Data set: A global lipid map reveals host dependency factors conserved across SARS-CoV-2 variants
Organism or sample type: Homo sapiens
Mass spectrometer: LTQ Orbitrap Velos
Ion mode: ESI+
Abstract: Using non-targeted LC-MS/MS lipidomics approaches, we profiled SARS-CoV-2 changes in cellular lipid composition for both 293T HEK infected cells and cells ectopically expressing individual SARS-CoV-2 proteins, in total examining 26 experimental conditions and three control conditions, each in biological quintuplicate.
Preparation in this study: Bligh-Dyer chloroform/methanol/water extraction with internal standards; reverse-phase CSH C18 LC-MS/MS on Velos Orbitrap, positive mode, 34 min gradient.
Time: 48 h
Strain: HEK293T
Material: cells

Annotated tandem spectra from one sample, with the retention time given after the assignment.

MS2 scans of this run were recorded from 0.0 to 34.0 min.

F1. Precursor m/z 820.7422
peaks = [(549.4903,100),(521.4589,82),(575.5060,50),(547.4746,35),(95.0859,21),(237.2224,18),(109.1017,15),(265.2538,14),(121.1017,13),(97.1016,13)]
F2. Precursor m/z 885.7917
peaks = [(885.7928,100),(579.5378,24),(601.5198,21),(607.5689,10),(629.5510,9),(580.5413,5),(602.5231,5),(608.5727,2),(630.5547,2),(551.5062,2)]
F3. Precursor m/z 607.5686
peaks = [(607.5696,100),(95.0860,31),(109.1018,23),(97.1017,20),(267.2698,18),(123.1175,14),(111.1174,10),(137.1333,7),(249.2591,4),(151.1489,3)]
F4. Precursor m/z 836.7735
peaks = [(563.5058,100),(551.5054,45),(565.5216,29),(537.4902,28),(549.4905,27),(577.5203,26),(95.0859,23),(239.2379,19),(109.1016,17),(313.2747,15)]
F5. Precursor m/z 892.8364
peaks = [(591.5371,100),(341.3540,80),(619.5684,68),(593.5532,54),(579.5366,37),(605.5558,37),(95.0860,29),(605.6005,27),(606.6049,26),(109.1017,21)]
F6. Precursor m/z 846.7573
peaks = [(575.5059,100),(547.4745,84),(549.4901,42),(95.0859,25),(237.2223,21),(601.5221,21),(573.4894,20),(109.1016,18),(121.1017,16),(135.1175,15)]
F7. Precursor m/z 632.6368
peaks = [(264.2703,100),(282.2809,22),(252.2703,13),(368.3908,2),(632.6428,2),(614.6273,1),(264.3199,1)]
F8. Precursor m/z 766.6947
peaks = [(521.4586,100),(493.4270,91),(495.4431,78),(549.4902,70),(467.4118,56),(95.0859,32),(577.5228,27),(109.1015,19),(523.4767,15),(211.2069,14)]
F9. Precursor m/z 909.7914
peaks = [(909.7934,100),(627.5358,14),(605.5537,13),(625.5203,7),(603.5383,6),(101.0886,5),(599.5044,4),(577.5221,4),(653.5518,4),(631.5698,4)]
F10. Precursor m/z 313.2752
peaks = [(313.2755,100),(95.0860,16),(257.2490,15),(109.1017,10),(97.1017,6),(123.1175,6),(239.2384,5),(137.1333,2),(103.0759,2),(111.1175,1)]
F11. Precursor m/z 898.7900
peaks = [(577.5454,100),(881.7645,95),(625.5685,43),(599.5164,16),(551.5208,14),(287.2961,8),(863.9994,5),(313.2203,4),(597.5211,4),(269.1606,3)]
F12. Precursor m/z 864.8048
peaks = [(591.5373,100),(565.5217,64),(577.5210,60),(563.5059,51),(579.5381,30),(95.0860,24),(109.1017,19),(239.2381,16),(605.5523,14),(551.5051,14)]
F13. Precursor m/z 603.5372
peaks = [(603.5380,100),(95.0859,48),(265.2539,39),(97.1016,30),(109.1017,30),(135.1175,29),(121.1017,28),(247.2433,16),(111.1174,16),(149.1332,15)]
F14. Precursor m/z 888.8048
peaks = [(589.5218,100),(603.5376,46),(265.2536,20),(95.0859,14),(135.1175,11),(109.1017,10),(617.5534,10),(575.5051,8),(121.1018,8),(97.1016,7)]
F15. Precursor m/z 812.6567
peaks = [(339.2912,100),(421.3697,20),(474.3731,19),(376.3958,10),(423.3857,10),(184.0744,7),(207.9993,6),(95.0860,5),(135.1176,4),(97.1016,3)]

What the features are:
F1 (820.7422): Lipid: TG 48:2 (C51H94O6, [M+NH4]+). Eluted at 27.30 min.
F2 (885.7917): Ion C55H106NaO6+, likely [M+Na]+ of C55H106O6; structure open. Likely class: Glycerolipids. Estimated probability 0.99. Eluted at 29.17 min.
F3 (607.5686): Composition C39H75O4+; not identified further. Eluted at 25.21 min.
F4 (836.7735): triacylglycerol; TG 49:1; C52H98O6; [M+NH4]+. Eluted at 28.14 min.
F5 (892.8364): Level 3: TG 53:1 | C56H106O6 | [M+NH4]+. Eluted at 28.90 min.
F6 (846.7573): [M+NH4]+ of TG 50:3, C53H96O6 (rule-based lipid annotation). Eluted at 27.38 min.
F7 (632.6368): Head-group and chain ions give ceramide: Cer 18:1;O2/24:0, C42H83NO3, [M+H-H2O]+. Eluted at 25.45 min.
F8 (766.6947): [M+NH4]+ of TG 44:1, C47H88O6 (rule-based lipid annotation). Eluted at 26.77 min.
F9 (909.7914): Ion C57H106NaO6+, likely [M+Na]+ of C57H106O6; structure open. Eluted at 28.68 min.
F10 (313.2752): Composition C19H37O3+; not identified further. Likely class: Glycerolipids. Eluted at 25.28 min.
F11 (898.7900): Composition C57H104NO6+; not identified further. Likely class: Glycerolipids. Eluted at 27.74 min.
F12 (864.8048): triacylglycerol; TG 51:1; C54H102O6; [M+NH4]+. Sum composition; the individual chains are not resolved. Eluted at 28.55 min.
F13 (603.5372): Ion C39H71O4+, likely [M+H-H2O]+ of C39H72O5; structure open. Eluted at 25.93 min.
F14 (888.8048): [M+NH4]+ of TG 53:3, C56H102O6 (rule-based lipid annotation). Eluted at 28.04 min.
F15 (812.6567): Ion C47H91NO7P+, likely [M+H]+ of C47H90NO7P; structure open. Likely class: Glycerophospholipids. Estimated probability 0.99. Eluted at 24.96 min.
